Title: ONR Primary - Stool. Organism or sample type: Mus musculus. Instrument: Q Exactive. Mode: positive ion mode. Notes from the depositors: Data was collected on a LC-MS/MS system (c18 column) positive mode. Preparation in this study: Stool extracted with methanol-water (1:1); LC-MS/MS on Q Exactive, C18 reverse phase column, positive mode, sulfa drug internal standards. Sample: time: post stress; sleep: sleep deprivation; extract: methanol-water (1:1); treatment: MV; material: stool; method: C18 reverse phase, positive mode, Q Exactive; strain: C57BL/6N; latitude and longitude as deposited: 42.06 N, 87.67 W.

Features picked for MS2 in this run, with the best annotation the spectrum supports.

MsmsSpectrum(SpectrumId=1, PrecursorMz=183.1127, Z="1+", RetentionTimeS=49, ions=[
    (70.0657, 94, "C4H8N+"),
    (80.0498, 69, "C5H6N+"),
    (84.0810, 74, "C5H10N+"),
    (95.0492, 103, "C6H7O+"),
    (111.0553, 75, "C5H7N2O+"),
    (113.9639, 88),
    (123.0915, 568, "C7H11N2+"),
    (124.0761, 90, "C7H10NO+"),
    (135.0920, 227, "C8H11N2+"),
    (136.0756, 81, "C8H10NO+"),
    (137.0602, 114, "C8H9O2+"),
    (137.0702, 60, "C7H9N2O+"),
    (137.0964, 88),
    (138.0918, 102, "C8H12NO+"),
    (139.0867, 91, "C7H11N2O+"),
    (155.9746, 93),
    (165.1022, 937, "C9H13N2O+"),
    (183.1134, 999, "C9H15N2O2+ (precursor)")
])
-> The ion is C9H15N2O2+.

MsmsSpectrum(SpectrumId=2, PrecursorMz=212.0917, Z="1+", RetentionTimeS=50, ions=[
    (69.0702, 27, "C5H9+"),
    (70.0654, 261, "C4H8N+"),
    (72.0811, 37, "C4H10N+"),
    (82.0653, 53, "C5H8N+"),
    (84.0810, 139, "C5H10N+"),
    (86.0963, 66),
    (112.0392, 636, "C5H6NO2+"),
    (125.1072, 31),
    (166.0493, 49, "C8H8NO3+"),
    (166.0860, 55, "C9H12NO2+"),
    (184.0426, 68),
    (184.0977, 244),
    (184.1120, 48),
    (194.0816, 48, "C10H12NO3+"),
    (212.0915, 999, "C10H14NO4+ (precursor)")
])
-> The ion is C10H14NO4+.

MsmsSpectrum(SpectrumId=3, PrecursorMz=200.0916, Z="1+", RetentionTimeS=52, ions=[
    (50.8985, 37),
    (72.0810, 48, "C4H10N+"),
    (74.0966, 645),
    (84.0807, 113, "C5H10N+"),
    (100.0757, 196, "C5H10NO+"),
    (126.0914, 111, "C7H12NO+"),
    (140.0712, 56, "C7H10NO2+"),
    (153.9591, 52),
    (154.0320, 64),
    (154.0861, 999, "C8H12NO2+"),
    (154.1229, 83),
    (155.9742, 59),
    (176.9803, 205),
    (200.0919, 206, "C9H14NO4+ (precursor)")
])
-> The ion is C9H14NO4+.
Possible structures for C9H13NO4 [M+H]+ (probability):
  1-(2-oxopropanoyl)piperidine-2-carboxylic acid, CC(=O)C(=O)N1CCCCC1C(=O)O, p=0.24
  1-(2-oxobutanoyl)pyrrolidine-2-carboxylic acid, CCC(=O)C(=O)N1CCCC1C(=O)O, p=0.06
  other, p=0.70

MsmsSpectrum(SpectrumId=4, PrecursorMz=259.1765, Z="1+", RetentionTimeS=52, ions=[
    (72.0810, 135, "C4H10N+"),
    (84.0809, 919, "C5H10N+"),
    (100.0755, 123, "C5H10NO+"),
    (101.0598, 32),
    (116.0704, 31),
    (118.0862, 75, "C5H12NO2+"),
    (130.0862, 569, "C6H12NO2+"),
    (142.0975, 78, "C6H12N3O+"),
    (153.1391, 65, "C9H17N2+"),
    (154.1227, 388, "C9H16NO+"),
    (160.1080, 832, "C6H14N3O2+"),
    (196.1445, 63, "C10H18N3O+"),
    (196.1694, 291),
    (199.1441, 142, "C10H19N2O2+"),
    (200.1280, 782, "C10H18NO3+"),
    (242.1498, 81, "C11H20N3O3+"),
    (242.1747, 56),
    (259.1764, 999, "C11H23N4O3+ (precursor)")
])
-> C11H23N4O3+; most likely C11H22N4O3 as [M+H]+. No structure assigned.
Possible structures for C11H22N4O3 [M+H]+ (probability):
  CC(C)C(NC(=O)CCCCNC(=N)N)C(=O)O (in silico), p=0.19
  other, p=0.81

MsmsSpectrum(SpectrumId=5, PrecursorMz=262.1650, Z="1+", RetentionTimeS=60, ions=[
    (58.9881, 44),
    (72.0446, 100, "C3H6NO+"),
    (74.0882, 53),
    (84.0444, 100, "C4H6NO+"),
    (84.0810, 625, "C5H10N+"),
    (86.0965, 719, "C5H12N+"),
    (87.0998, 83),
    (130.0493, 79, "C5H8NO3+"),
    (130.0863, 348, "C6H12NO2+"),
    (132.1017, 362, "C6H14NO2+"),
    (146.0599, 134, "C9H8NO+"),
    (188.0705, 313),
    (198.1122, 90, "C10H16NO3+"),
    (202.1438, 999, "C10H20NO3+"),
    (244.1184, 66),
    (262.1656, 139, "C12H24NO5+ (precursor)")
])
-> The ion is C12H24NO5+.

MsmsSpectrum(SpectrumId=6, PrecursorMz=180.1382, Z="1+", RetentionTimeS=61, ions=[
    (56.9652, 21),
    (69.0336, 21, "C4H5O+"),
    (93.0699, 31, "C7H9+"),
    (95.0491, 26, "C6H7O+"),
    (107.0855, 21, "C8H11+"),
    (117.0700, 22, "C9H9+"),
    (134.0963, 35, "C9H12N+"),
    (135.0798, 28, "C9H11O+"),
    (136.1118, 207, "C9H14N+"),
    (138.0546, 25),
    (149.1060, 22),
    (152.0703, 28),
    (174.9852, 43),
    (180.1381, 999, "C11H18NO+ (precursor)")
])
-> The ion is C11H18NO+.

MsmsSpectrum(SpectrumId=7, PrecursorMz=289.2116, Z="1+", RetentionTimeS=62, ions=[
    (53.0126, 36),
    (70.0653, 92, "C4H8N+"),
    (72.0811, 65, "C4H10N+"),
    (84.0808, 999, "C5H10N+"),
    (86.0964, 46, "C5H12N+"),
    (100.1122, 76, "C6H14N+"),
    (118.0498, 47, "C4H8NO3+"),
    (130.0862, 778, "C6H12NO2+"),
    (144.1017, 222, "C7H14NO2+"),
    (158.2027, 41),
    (160.1330, 66, "C8H18NO2+"),
    (188.0913, 41, "C8H14NO4+"),
    (203.7944, 45),
    (212.1642, 65, "C12H22NO2+"),
    (229.1910, 548, "C12H25N2O2+"),
    (238.7422, 36),
    (243.0771, 66),
    (289.2118, 540, "C14H29N2O4+ (precursor)")
])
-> C14H29N2O4+; most likely C14H28N2O4 as [M+H]+. No structure assigned. Class: Carboxylic acids and derivatives.

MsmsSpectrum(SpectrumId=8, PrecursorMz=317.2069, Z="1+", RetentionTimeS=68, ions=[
    (70.0656, 74, "C4H8N+"),
    (72.0812, 71, "C4H10N+"),
    (82.0653, 135, "C5H8N+"),
    (84.0808, 999, "C5H10N+"),
    (98.0963, 206, "C6H12N+"),
    (128.0705, 631, "C6H10NO2+"),
    (130.0862, 442, "C6H12NO2+"),
    (142.0865, 203, "C7H12NO2+"),
    (147.1131, 24),
    (186.0770, 57),
    (203.1024, 260, "C8H15N2O4+"),
    (228.1594, 117, "C12H22NO3+"),
    (299.2325, 26),
    (317.2068, 202, "C15H29N2O5+ (precursor)")
])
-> C15H29N2O5+; most likely C15H28N2O5 as [M+H]+. No structure assigned. Class: Carboxylic acids and derivatives.

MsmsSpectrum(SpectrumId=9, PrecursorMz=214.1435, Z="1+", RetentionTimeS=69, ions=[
    (57.0704, 59, "C4H9+"),
    (69.0702, 199, "C5H9+"),
    (70.0653, 228, "C4H8N+"),
    (82.0653, 52, "C5H8N+"),
    (84.9598, 65),
    (86.0966, 325, "C5H12N+"),
    (88.0757, 85, "C4H10NO+"),
    (100.0755, 226, "C5H10NO+"),
    (140.0707, 215, "C7H10NO2+"),
    (141.0002, 170),
    (142.1227, 80, "C8H16NO+"),
    (158.0269, 55),
    (158.9281, 80),
    (168.1019, 104, "C9H14NO2+"),
    (168.1384, 885, "C10H18NO+"),
    (176.9396, 56),
    (185.1002, 53),
    (214.1432, 999, "C11H20NO3+ (precursor)")
])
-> C11H20NO3+; most likely C11H19NO3 as [M+H]+. No structure assigned. Class: Carboxylic acids and derivatives.

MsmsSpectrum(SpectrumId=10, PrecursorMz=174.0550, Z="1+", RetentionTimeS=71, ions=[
    (62.0143, 25),
    (67.0495, 24),
    (70.0652, 49),
    (84.0809, 67),
    (130.0649, 37),
    (132.0804, 38),
    (144.0807, 34),
    (146.0600, 999, "C9H8NO+"),
    (147.0636, 40),
    (150.0153, 32),
    (174.0548, 545, "C10H8NO2+ (precursor)")
])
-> The ion is C10H8NO2+.
Possible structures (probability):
  (2-oxo-2,3-dihydro-1H-indol-3-yl)acetic acid, O=C(O)CC1C(O)=Nc2ccccc21 as [M+H-H2O]+, p=0.26
  N-Phenylmaleimide, O=C1C=CC(=O)N1c1ccccc1 as [M+H]+, p=0.04
  other, p=0.70

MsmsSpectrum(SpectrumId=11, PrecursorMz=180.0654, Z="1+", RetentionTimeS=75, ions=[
    (56.9652, 59),
    (79.0543, 58, "C6H7+"),
    (84.0806, 58),
    (97.9913, 54),
    (106.0651, 223, "C7H8N+"),
    (108.0443, 999, "C6H6NO+"),
    (134.0601, 403, "C8H8NO+"),
    (136.1120, 245),
    (152.0705, 567, "C8H10NO2+"),
    (155.9737, 64),
    (180.0656, 246, "C9H10NO3+ (precursor)")
])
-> The ion is C9H10NO3+.
Possible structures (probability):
  2-[2-formyl-5-(hydroxymethyl)pyrrol-1-yl]propanoic acid, CC(C(=O)O)n1c(C=O)ccc1CO as [M+H-H2O]+ (in silico), p=0.17
  CC1C(=O)OCc2ccc(C=O)n21 as [M+H]+, p=0.04
  other, p=0.79

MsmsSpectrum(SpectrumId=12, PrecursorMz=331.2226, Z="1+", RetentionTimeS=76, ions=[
    (70.0655, 34),
    (73.8751, 29),
    (84.0808, 999, "C5H10N+"),
    (86.0970, 42, "C5H12N+"),
    (130.0861, 985, "C6H12NO2+"),
    (130.1489, 33),
    (162.9644, 33),
    (174.9048, 36),
    (268.1908, 173, "C15H26NO3+"),
    (331.2226, 589, "C16H31N2O5+ (precursor)")
])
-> C16H31N2O5+; most likely C16H30N2O5 as [M+H]+. No structure assigned. Class: Carboxylic acids and derivatives.
Possible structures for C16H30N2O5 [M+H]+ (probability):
  NC(CCCCNC(=O)CCCCCCCCC(=O)O)C(=O)O (in silico), p=0.12
  NCCCCC(NC(=O)CCCCCCCCC(=O)O)C(=O)O (in silico), p=0.07
  other, p=0.81

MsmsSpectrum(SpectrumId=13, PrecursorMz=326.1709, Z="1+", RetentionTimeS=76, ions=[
    (70.0654, 179, "C4H8N+"),
    (71.0856, 75, "C5H11+"),
    (83.0605, 41, "C4H7N2+"),
    (84.0807, 38, "C5H10N+"),
    (95.0602, 143, "C5H7N2+"),
    (109.0763, 21, "C6H9N2+"),
    (110.0712, 215, "C5H8N3+"),
    (112.0865, 111, "C5H10N3+"),
    (123.0436, 22, "C7H7O2+"),
    (152.0942, 97, "C8H12N2O+•"),
    (156.0762, 190, "C6H10N3O2+"),
    (165.1017, 39, "C9H13N2O+"),
    (208.1552, 19),
    (264.1694, 27, "C14H22N3O2+"),
    (282.1813, 25, "C14H24N3O3+"),
    (308.1575, 22),
    (309.1427, 21, "C15H21N2O5+"),
    (326.1692, 999, "C15H24N3O5+ (precursor)")
])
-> C15H24N3O5+; most likely C15H23N3O5 as [M+H]+. No structure assigned.
Possible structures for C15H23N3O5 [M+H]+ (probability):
  O=C(O)CCCCCCCC(=O)NC(Cc1cnc[nH]1)C(=O)O (in silico), p=0.18
  other, p=0.82

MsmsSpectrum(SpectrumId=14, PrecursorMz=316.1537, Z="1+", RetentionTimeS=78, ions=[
    (55.0548, 30, "C4H7+"),
    (65.0389, 32, "C5H5+"),
    (70.0656, 45, "C4H8N+"),
    (84.0809, 200, "C5H10N+"),
    (86.0965, 45, "C5H12N+"),
    (92.9122, 38),
    (128.0703, 55, "C6H10NO2+"),
    (152.0698, 36, "C8H10NO2+"),
    (185.0846, 47),
    (216.1019, 356, "C13H14NO2+"),
    (285.1367, 45, "C17H19NO3+•"),
    (299.2342, 74),
    (316.1542, 999, "C18H22NO4+ (precursor)")
])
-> The ion is C18H22NO4+.

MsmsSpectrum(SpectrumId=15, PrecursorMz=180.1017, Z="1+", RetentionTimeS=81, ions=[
    (91.0541, 28),
    (93.8652, 25),
    (106.0649, 29),
    (108.0443, 137, "C6H6NO+"),
    (120.0807, 999, "C8H10N+"),
    (121.0649, 45, "C8H9O+"),
    (123.0437, 39),
    (134.0600, 42, "C8H8NO+"),
    (136.1113, 27),
    (152.0699, 48, "C8H10NO2+"),
    (161.0596, 51),
    (174.9854, 32),
    (180.1021, 108, "C10H14NO2+ (precursor)")
])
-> C10H14NO2+; most likely C10H13NO2 as [M+H]+. No structure assigned.

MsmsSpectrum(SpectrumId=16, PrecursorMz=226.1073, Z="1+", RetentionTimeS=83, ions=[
    (84.0808, 78, "C5H10N+"),
    (107.0855, 58, "C8H11+"),
    (119.0853, 57, "C9H11+"),
    (123.0799, 53, "C8H11O+"),
    (126.0547, 748, "C6H8NO2+"),
    (180.1010, 104, "C10H14NO2+"),
    (203.8716, 59),
    (210.0765, 279, "C10H12NO4+"),
    (226.1073, 999, "C11H16NO4+ (precursor)")
])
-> The ion is C11H16NO4+.
Possible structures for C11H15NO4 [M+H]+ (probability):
  Cc1cc(O)cc(=O)n1C(C(=O)O)C(C)C (in silico), p=0.07
  1-O-tert-butyl 2-O-methyl pyrrole-1,2-dicarboxylate, COC(=O)c1cccn1C(=O)OC(C)(C)C, p=0.06
  CC(C)(C)OC(=O)N1C(=O)C2CC1C1OC21, p=0.05
  other, p=0.82

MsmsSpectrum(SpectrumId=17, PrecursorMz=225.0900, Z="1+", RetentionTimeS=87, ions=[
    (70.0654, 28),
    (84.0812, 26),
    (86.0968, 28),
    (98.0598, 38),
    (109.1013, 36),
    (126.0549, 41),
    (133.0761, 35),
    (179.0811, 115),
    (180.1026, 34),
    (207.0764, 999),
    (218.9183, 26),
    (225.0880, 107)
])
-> Not annotated.

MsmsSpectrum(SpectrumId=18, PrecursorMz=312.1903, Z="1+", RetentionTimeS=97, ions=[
    (70.0655, 68, "C4H8N+"),
    (70.9617, 42),
    (84.0810, 67, "C5H10N+"),
    (91.1137, 42),
    (95.0604, 84, "C5H7N2+"),
    (101.8831, 46),
    (110.0713, 484, "C5H8N3+"),
    (134.0964, 101, "C9H12N+"),
    (152.0819, 103, "C7H10N3O+"),
    (156.0768, 81, "C6H10N3O2+"),
    (164.1068, 43, "C10H14NO+"),
    (172.1086, 49, "C7H14N3O2+"),
    (198.0893, 50, "C10H14O4+•"),
    (224.1755, 397, "C12H22N3O+"),
    (266.1858, 260, "C14H24N3O2+"),
    (270.1805, 67, "C13H24N3O3+"),
    (294.1818, 78, "C15H24N3O3+"),
    (312.1908, 999, "C15H26N3O4+ (precursor)")
])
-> C15H26N3O4+; most likely C15H25N3O4 as [M+H]+. No structure assigned. Class: Carboxylic acids and derivatives.

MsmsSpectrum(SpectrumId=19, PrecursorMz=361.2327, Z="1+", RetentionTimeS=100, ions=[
    (84.0808, 999, "C5H10N+"),
    (90.8828, 41),
    (130.0863, 479, "C6H12NO2+"),
    (154.1232, 49, "C9H16NO+"),
    (161.1717, 42),
    (172.1331, 72, "C9H18NO2+"),
    (232.1546, 60, "C11H22NO4+"),
    (301.2107, 338, "C15H29N2O4+"),
    (361.2336, 805, "C17H33N2O6+ (precursor)")
])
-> C17H33N2O6+; most likely C17H32N2O6 as [M+H]+. No structure assigned. Class: Carboxylic acids and derivatives.

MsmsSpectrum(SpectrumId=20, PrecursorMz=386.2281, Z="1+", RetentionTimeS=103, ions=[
    (70.0655, 11),
    (83.0604, 21, "C4H7N2+"),
    (84.0810, 16),
    (91.0545, 12),
    (95.0601, 82, "C5H7N2+"),
    (110.0712, 465, "C5H8N3+"),
    (111.0740, 13),
    (112.0871, 44, "C5H10N3+"),
    (156.0770, 146, "C6H10N3O2+"),
    (181.1705, 12),
    (340.2225, 263, "C17H30N3O4+"),
    (342.2389, 14, "C17H32N3O4+"),
    (386.2281, 999, "C18H32N3O6+ (precursor)")
])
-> Level 3: related to the [M+H]+ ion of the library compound, CCCCCC(C)NC(Cc1cnc[nH]1)C(=O)O, with +C5H8O4 (+132.0423 Da). That gives C18H31N3O6 ([M+H]+).
